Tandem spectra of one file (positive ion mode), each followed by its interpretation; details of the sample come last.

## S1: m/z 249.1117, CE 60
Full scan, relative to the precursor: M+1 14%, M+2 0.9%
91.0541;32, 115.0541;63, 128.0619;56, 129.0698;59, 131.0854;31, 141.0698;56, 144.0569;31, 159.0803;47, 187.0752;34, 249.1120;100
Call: The ion is C14H17O4+. Estimated probability 1.00. RT 5.9 min.
Peak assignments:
91.0541: C7H7+
115.0541: C9H7+
128.0619: C10H8+•
129.0698: C10H9+
131.0854: C10H11+
141.0698: C11H9+
144.0569: C10H8O+•
159.0803: C11H11O+ (C3H6O3 lost)
187.0752: C12H11O2+ (C2H6O2 lost)
249.1120: precursor

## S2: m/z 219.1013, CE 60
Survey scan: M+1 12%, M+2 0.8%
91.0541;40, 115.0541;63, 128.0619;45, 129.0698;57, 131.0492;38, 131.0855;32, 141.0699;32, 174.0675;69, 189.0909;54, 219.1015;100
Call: The ion is C13H15O3+. Estimated probability 1.00. RT 5.9 min.
Peak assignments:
91.0541: C7H7+
115.0541: C9H7+
128.0619: C10H8+•
129.0698: C10H9+ (C3H6O3 lost)
131.0492: C9H7O+ (C4H8O2 lost)
131.0855: C10H11+ (C3H4O3 lost)
141.0699: C11H9+ (C2H6O3 lost)
174.0675: C11H10O2+•
189.0909: C12H13O2+ (CH2O lost)
219.1015: precursor

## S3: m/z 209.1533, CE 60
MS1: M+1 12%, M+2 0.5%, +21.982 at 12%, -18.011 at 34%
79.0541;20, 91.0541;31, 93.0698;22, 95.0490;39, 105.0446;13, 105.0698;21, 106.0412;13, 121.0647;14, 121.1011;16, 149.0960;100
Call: The ion is C13H21O2+. Estimated probability 1.00. RT 5.9 min.
Peak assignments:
79.0541: C6H7+
91.0541: C7H7+
93.0698: C7H9+
95.0490: C6H7O+
105.0698: C8H9+
106.0412: C7H6O+•
121.0647: C8H9O+ (C5H12O lost)
121.1011: C9H13+ (C4H8O2 lost)
149.0960: C10H13O+ (C3H8O lost)

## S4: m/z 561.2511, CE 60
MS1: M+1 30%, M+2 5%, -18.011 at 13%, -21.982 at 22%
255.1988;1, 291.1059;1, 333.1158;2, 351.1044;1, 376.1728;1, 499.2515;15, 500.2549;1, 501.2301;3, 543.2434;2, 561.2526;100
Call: Likely formula C24H42O13 ([M+Na]+, ion C24H42NaO13+). Estimated probability 0.95. RT 5.9 min.
Peak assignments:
333.1158: C12H22NaO9+
499.2515: C23H40NaO10+ (CH2O3 lost)
501.2301: C22H38NaO11+ (C2H4O2 lost)
561.2526: precursor

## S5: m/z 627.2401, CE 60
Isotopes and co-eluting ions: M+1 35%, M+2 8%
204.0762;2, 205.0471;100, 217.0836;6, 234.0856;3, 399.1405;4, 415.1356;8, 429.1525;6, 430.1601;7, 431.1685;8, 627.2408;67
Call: Likely formula C31H40O12 ([M+Na]+, ion C31H40NaO12+). Estimated probability 0.98. RT 5.9 min.
Peak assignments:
205.0471: C9H10NaO4+
217.0836: C11H14NaO3+
415.1356: C20H24NaO8+
429.1525: C21H26NaO8+
627.2408: precursor
Ranked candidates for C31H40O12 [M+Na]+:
COc1cc(C(O)C(CO)Oc2c(OC)cc(C(O)C(CO)Oc3ccc(CCCO)cc3OC)cc2OC)ccc1O (in silico) (0.16)
COc1cc(C(O)C(CO)Oc2ccc(C(O)C(CO)Oc3c(OC)cc(CCCO)cc3OC)cc2OC)ccc1O (0.15)
other (0.69)

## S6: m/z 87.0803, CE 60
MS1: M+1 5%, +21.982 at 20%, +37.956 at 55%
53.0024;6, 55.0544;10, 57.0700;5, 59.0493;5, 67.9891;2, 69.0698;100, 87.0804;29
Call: Likely formula C5H10O ([M+H]+, ion C5H11O+). Estimated probability 0.99. RT 6.0 min.
Peak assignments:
55.0544: C4H7+ (CH4O lost)
57.0700: C4H9+ (CH2O lost)
59.0493: C3H7O+ (C2H4 lost)
69.0698: C5H9+ (H2O lost)
87.0804: precursor
Ranked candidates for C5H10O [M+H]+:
Cyclopentanol, OC1CCCC1 (0.25)
2-Methyltetrahydrofuran, CC1CCCO1 (0.05)
Isoprenol, C=C(C)CCO (0.04)
Tetrahydropyran, C1CCOCC1 (0.03)
other (0.63)

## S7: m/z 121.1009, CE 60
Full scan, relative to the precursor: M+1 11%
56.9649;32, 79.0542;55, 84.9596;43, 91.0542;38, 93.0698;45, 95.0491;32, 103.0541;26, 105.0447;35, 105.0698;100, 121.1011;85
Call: The ion is C9H13+. Estimated probability 0.94. RT 6.0 min.
Peak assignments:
79.0542: C6H7+ (C3H6 lost)
91.0542: C7H7+ (C2H6 lost)
93.0698: C7H9+ (C2H4 lost)
105.0698: C8H9+ (CH4 lost)
121.1011: precursor

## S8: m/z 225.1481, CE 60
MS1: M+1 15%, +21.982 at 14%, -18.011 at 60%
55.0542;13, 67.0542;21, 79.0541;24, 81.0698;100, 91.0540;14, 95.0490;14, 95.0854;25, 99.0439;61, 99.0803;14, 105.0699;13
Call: The ion is C13H21O3+. Estimated probability 1.00. RT 6.1 min.
Peak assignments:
55.0542: C4H7+
67.0542: C5H7+
79.0541: C6H7+
81.0698: C6H9+
91.0540: C7H7+
95.0490: C6H7O+
95.0854: C7H11+
99.0439: C5H7O2+
99.0803: C6H11O+
105.0699: C8H9+

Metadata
Instrument: Thermo Q Exactive Orbitrap
Method: positive mode
Run type: pooled QC
Sample: chromatography: Reversed phase; ACQUITY UPLC BEH C18 (100 x 2.1mm,1.7um); material: Plant
Project: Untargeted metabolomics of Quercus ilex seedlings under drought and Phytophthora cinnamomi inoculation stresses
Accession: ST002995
